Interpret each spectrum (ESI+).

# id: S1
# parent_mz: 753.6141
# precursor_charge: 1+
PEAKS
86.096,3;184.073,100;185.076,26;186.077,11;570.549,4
No confident match or formula. Retention 2239 s.

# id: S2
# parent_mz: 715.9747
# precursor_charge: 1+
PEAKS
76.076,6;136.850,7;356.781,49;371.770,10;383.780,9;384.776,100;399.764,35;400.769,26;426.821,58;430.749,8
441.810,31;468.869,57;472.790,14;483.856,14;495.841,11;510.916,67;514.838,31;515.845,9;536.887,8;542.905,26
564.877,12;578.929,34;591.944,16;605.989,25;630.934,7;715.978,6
Unassigned. Retention 2246 s.

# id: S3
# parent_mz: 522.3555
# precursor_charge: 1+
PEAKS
104.106,50 "C5H14NO+";184.073,100 "C5H15NO4P+";240.801,6;405.322,6;522.353,11 "precursor"
The ion is C26H53NO7P+. Retention 2248 s.

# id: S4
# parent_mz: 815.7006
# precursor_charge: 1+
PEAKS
81.070,3;86.096,5 "C5H12N+";95.085,4 "C7H11+";109.101,3;184.073,100 "C5H15NO4P+";185.077,14;261.222,2;519.443,8;521.459,8;543.444,5
547.473,3;571.477,2;573.491,5
sphingomyelin; SM 42:1;O2; C47H95N2O6P; [M+H]+. Retention 2257 s.

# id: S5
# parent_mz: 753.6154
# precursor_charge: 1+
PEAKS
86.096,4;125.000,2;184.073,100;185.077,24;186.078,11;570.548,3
Unassigned. Retention 2266 s.

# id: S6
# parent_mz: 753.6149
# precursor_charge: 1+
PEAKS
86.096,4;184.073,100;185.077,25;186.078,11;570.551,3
No confident match or formula. Retention 2278 s.

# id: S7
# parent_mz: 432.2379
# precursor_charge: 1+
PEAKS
119.085,100 "C9H11+";135.080,30 "C9H11O+";145.848,6;309.960,6;319.936,7
The ion is C24H34NO6+. Retention 2293 s.

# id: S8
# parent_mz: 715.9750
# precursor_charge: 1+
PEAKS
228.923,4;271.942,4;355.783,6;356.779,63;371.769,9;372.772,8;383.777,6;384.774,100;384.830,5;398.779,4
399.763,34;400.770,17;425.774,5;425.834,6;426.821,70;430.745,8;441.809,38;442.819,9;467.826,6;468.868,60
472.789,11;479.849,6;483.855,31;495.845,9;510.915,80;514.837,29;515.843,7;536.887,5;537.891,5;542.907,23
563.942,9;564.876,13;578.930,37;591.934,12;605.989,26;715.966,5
No confident match or formula. Retention 2298 s.

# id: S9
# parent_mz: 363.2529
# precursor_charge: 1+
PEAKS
57.070,22 "C4H9+";83.013,3;102.091,4;123.117,4;149.023,100 "C8H5O3+";249.096,3;251.045,6
Ion C22H35O4+, likely [M+H]+ of C22H34O4; structure open. Retention 2301 s.
Ranked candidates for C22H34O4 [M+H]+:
Diheptyl phthalate, CCCCCCCOC(=O)c1ccccc1C(=O)OCCCCCCC (9%)
2-tetradecoxycarbonylbenzoic acid, CCCCCCCCCCCCCCOC(=O)c1ccccc1C(=O)O (5%)
Diisoheptyl phthalate, CC(C)CCCCOC(=O)c1ccccc1C(=O)OCCCCC(C)C (4%)
not listed (82%)

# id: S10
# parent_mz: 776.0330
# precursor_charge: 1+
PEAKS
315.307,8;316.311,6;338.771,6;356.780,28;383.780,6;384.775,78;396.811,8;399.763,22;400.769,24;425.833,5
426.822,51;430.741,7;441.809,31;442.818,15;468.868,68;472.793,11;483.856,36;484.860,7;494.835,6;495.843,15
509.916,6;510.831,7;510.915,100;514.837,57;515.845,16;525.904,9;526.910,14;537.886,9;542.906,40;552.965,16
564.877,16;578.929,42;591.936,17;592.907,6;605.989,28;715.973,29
Unknown. Retention 2310 s.

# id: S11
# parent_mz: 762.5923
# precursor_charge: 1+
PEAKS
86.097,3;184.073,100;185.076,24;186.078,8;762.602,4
Unknown. Retention 2310 s.

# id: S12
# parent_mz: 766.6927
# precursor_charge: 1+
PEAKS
71.086,2;81.070,4 "C6H9+";83.086,4 "C6H11+";85.101,2;86.097,4;95.085,10 "C7H11+";97.101,4 "C7H13+";109.101,5 "C8H13+";111.116,2;123.117,3
168.970,2;183.174,3;184.073,100;211.206,3;265.252,2;277.723,2;346.837,2;427.880,2;467.410,18;493.428,19
495.443,17;521.458,29;527.880,2;549.489,25;577.520,6
Level 3: TG 44:1 | C47H88O6 | [M+NH4]+. Retention 2314 s.

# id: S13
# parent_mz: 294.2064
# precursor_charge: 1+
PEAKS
57.070,58 "C4H9+";104.902,19;123.024,40;161.096,64 "C11H13O+";165.053,31 "C9H9O3+";179.107,30;203.107,47;221.117,100 "C13H17O3+ (C4H11N lost)"
The ion is C17H28NO3+. Retention 2324 s.

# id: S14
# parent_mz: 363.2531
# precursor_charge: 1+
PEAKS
57.070,25 "C4H9+";71.085,7 "C5H11+";145.908,5;149.023,100 "C8H5O3+";227.808,6;279.317,7
Ion C22H35O4+, likely [M+H]+ of C22H34O4; structure open. Class: Benzene and substituted derivatives. Retention 2326 s.
Ranked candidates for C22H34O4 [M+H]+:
Diheptyl phthalate, CCCCCCCOC(=O)c1ccccc1C(=O)OCCCCCCC (16%)
Diisoheptyl phthalate, CC(C)CCCCOC(=O)c1ccccc1C(=O)OCCCCC(C)C (15%)
not listed (69%)

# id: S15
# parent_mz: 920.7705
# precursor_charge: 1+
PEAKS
79.054,12 "C6H7+";81.069,29 "C6H9+";83.085,9 "C6H11+";91.054,14 "C7H7+";93.069,13 "C7H9+";95.085,33 "C7H11+";97.101,5 "C7H13+";105.069,14 "C8H9+";107.085,10 "C8H11+";109.101,17 "C8H13+"
117.070,6 "C9H9+";119.085,17 "C9H11+";121.101,17 "C9H13+";123.116,12 "C9H15+";131.085,9 "C10H11+";133.101,16 "C10H13+";135.116,13 "C10H15+";137.132,8 "C10H17+";145.100,8 "C11H13+";147.116,11 "C11H15+"
149.132,7 "C11H17+";157.101,6 "C12H13+";161.132,10 "C12H17+";163.148,6 "C12H19+";171.117,6 "C13H15+";175.147,11 "C13H19+";185.132,7 "C14H17+";189.163,7 "C14H21+";199.148,5 "C15H19+";203.179,23 "C15H23+"
263.237,10 "C18H31O+";269.226,12 "C20H29+";287.237,13 "C20H31O+";337.274,43 "C21H37O3+";599.503,100 "C39H67O4+";623.503,35 "C41H67O4+"
[M+NH4]+ of TG 56:8, C59H98O6 (rule-based lipid annotation). Retention 2334 s.

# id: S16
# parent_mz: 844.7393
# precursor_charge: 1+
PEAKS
79.054,2;81.069,16 "C6H9+";83.085,5 "C6H11+";93.069,4 "C7H9+";95.085,16 "C7H11+";97.100,4;107.085,3;109.100,10 "C8H13+";111.116,2;121.100,7 "C9H13+"
123.116,6 "C9H15+";135.116,6 "C10H15+";137.131,3;147.116,2;149.131,4;161.131,2;163.147,2;211.205,4;237.220,4;245.225,3
263.236,10 "C18H31O+";319.262,3;337.273,3;545.456,6 "C35H61O4+";547.472,100 "C35H63O4+";573.487,36 "C37H65O4+";599.503,38 "C39H67O4+";601.518,4 "C39H69O4+"
[M+NH4]+ of TG 50:4, C53H94O6 (rule-based lipid annotation). Retention 2345 s.

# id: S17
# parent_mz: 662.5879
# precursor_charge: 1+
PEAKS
71.085,4 "C5H11+";75.077,5;81.070,4 "C6H9+";95.085,9 "C7H11+";109.101,7 "C8H13+";121.102,4 "C9H13+";135.117,11 "C10H15+";147.117,12 "C11H15+";149.133,5 "C11H17+";161.132,14 "C12H17+"
229.195,5 "C17H25+";233.226,5 "C17H29+";243.212,5;247.243,5;257.226,4 "C19H29+";259.242,5 "C19H31+";287.274,5 "C21H35+";356.781,12;369.351,100 "C27H45+";384.775,19
399.762,10;400.770,7;402.295,4;412.769,46;427.757,28;441.809,7;454.817,37;468.866,4;469.805,25;483.857,10
496.864,33;511.851,33;525.905,9;538.910,33;578.853,5;620.901,15
CE 18:4, C45H72O2, [M+NH4]+; cholesteryl ester by its class-specific fragments. Retention 2359 s.

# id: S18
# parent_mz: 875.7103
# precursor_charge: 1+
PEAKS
81.070,3 "C6H9+";95.086,5 "C7H11+";120.008,2;135.952,3;212.992,3;289.794,2;305.978,3;449.359,3 "C26H50NaO4+";573.486,8;575.501,7
593.446,2;595.469,15;597.486,13;599.508,3;619.469,13 "C39H64NaO4+";621.486,5;875.709,100 "precursor"
Best ion formula, uncertain: C55H96NaO6+. Retention 2370 s.

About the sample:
Sample origin: Homo sapiens
Acquired on: Orbitrap Eclipse
Preparation in this study: NIST SRM 1950 plasma lipid extract, capillary nanoLC, nanoelectrospray, Orbitrap Eclipse; data-dependent MS/MS acquired in Orbitrap or linear ion trap.
Sample: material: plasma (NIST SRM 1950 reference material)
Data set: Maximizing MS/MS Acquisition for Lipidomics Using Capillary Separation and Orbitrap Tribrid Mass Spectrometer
